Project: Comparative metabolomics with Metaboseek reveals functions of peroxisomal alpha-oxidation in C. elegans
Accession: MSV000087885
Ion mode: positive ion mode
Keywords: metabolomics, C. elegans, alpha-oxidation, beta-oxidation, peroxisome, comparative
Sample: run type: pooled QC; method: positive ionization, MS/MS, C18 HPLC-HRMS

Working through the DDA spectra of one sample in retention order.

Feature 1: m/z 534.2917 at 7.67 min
70.0655 ; intensité 753 <C4H8N+>,
86.0966 ; intensité 235 <C5H12N+>,
116.0703 ; intensité 116 <C5H10NO2+>,
179.8580 ; intensité 22,
181.0966 ; intensité 29,
183.1486 ; intensité 29,
211.1434 ; intensité 44 <C11H19N2O2+>,
213.1228 ; intensité 999 <C10H17N2O3+>,
223.2179 ; intensité 47,
304.0536 ; intensité 27,
326.2063 ; intensité 188 <C16H28N3O4+>,
391.2326 ; intensité 25,
419.2280 ; intensité 31,
534.2905 ; intensité 207 <C26H40N5O7+ precursor>
What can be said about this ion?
Likely formula C26H39N5O7 ([M+H]+, ion C26H40N5O7+).

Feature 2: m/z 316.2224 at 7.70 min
70.0655 ; intensité 21,
75.9894 ; intensité 24,
75.9922 ; intensité 21,
85.8688 ; intensité 23,
85.8731 ; intensité 24,
86.0965 ; intensité 654 <C5H12N+>,
132.1014 ; intensité 50 <C6H14NO2+>,
157.1332 ; intensité 999 <C8H17N2O+>,
175.0979 ; intensité 21,
179.1193 ; intensité 31,
185.1281 ; intensité 384 <C9H17N2O2+>,
245.1861 ; intensité 29,
304.0373 ; intensité 27,
304.0540 ; intensité 33
Annotation?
Likely formula C15H29N3O4 ([M+H]+, ion C15H30N3O4+).
Structure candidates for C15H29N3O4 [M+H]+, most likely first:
Ala-Ile-Ile, CCC(C)C(NC(=O)C(NC(=O)C(C)N)C(C)CC)C(=O)O (0.08)
Ala-Ile-Leu, CCC(C)C(NC(=O)C(C)N)C(=O)NC(CC(C)C)C(=O)O (0.06)
Ala-Leu-Ile, CCC(C)C(NC(=O)C(CC(C)C)NC(=O)C(C)N)C(=O)O (0.05)
Ala-Leu-Leu, CC(C)CC(NC(=O)C(CC(C)C)NC(=O)C(C)N)C(=O)O (0.03)
something else (0.78)

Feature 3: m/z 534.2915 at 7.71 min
70.0655 ; intensité 748 <C4H8N+>,
86.0965 ; intensité 185 <C5H12N+>,
116.0704 ; intensité 112 <C5H10NO2+>,
181.0967 ; intensité 26,
183.1490 ; intensité 35,
211.1439 ; intensité 44 <C11H19N2O2+>,
213.1228 ; intensité 999 <C10H17N2O3+>,
222.8822 ; intensité 22,
222.8950 ; intensité 29,
304.0400 ; intensité 37,
326.2064 ; intensité 164 <C16H28N3O4+>,
391.2339 ; intensité 27,
419.2285 ; intensité 49 <C21H31N4O5+>,
534.2914 ; intensité 230 <C26H40N5O7+ precursor>
Which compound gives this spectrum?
Likely formula C26H39N5O7 ([M+H]+, ion C26H40N5O7+).

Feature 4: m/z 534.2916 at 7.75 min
70.0655 ; intensité 773 <C4H8N+>,
86.0965 ; intensité 175 <C5H12N+>,
116.0703 ; intensité 108 <C5H10NO2+>,
179.1065 ; intensité 18,
179.1154 ; intensité 16,
183.1488 ; intensité 23,
209.0917 ; intensité 25,
211.1438 ; intensité 42 <C11H19N2O2+>,
213.1228 ; intensité 999 <C10H17N2O3+>,
304.0509 ; intensité 14,
326.2064 ; intensité 165 <C16H28N3O4+>,
401.2776 ; intensité 15,
419.2276 ; intensité 43 <C21H31N4O5+>,
534.2899 ; intensité 178 <C26H40N5O7+ precursor>
Best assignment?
Likely formula C26H39N5O7 ([M+H]+, ion C26H40N5O7+).

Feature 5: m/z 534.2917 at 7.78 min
70.0654 ; intensité 648 <C4H8N+>,
85.8642 ; intensité 14,
86.0965 ; intensité 184 <C5H12N+>,
116.0703 ; intensité 99 <C5H10NO2+>,
179.0881 ; intensité 18,
183.1490 ; intensité 21,
211.1434 ; intensité 39,
213.1227 ; intensité 999 <C10H17N2O3+>,
280.0891 ; intensité 14,
304.0405 ; intensité 22,
326.2064 ; intensité 210 <C16H28N3O4+>,
391.2336 ; intensité 24,
419.2275 ; intensité 49 <C21H31N4O5+>,
534.2904 ; intensité 274 <C26H40N5O7+ precursor>
What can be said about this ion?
Likely formula C26H39N5O7 ([M+H]+, ion C26H40N5O7+).

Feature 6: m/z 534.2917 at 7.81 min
70.0654 ; intensité 739 <C4H8N+>,
86.0965 ; intensité 184 <C5H12N+>,
116.0702 ; intensité 121 <C5H10NO2+>,
183.1488 ; intensité 35,
211.1439 ; intensité 44 <C11H19N2O2+>,
213.1227 ; intensité 999 <C10H17N2O3+>,
225.9649 ; intensité 21,
225.9754 ; intensité 15,
304.0417 ; intensité 21,
326.2064 ; intensité 173 <C16H28N3O4+>,
339.6784 ; intensité 17,
391.2329 ; intensité 20,
419.2266 ; intensité 59,
534.2915 ; intensité 234 <C26H40N5O7+ precursor>
What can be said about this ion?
Likely formula C26H39N5O7 ([M+H]+, ion C26H40N5O7+).

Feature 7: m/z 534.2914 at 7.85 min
70.0655 ; intensité 747 <C4H8N+>,
85.8673 ; intensité 18,
86.0965 ; intensité 192 <C5H12N+>,
116.0703 ; intensité 126 <C5H10NO2+>,
135.0917 ; intensité 16,
179.0866 ; intensité 19,
183.1488 ; intensité 36,
211.1433 ; intensité 30,
213.1228 ; intensité 999 <C10H17N2O3+>,
304.0380 ; intensité 18,
326.2066 ; intensité 151 <C16H28N3O4+>,
391.2331 ; intensité 30,
419.2270 ; intensité 36,
534.2910 ; intensité 220 <C26H40N5O7+ precursor>
Best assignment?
Likely formula C26H39N5O7 ([M+H]+, ion C26H40N5O7+).

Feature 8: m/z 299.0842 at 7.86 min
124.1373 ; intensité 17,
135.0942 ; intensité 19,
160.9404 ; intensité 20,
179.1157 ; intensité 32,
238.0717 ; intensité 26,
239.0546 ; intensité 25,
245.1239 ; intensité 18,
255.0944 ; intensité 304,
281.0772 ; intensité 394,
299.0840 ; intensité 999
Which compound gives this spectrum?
No annotation.
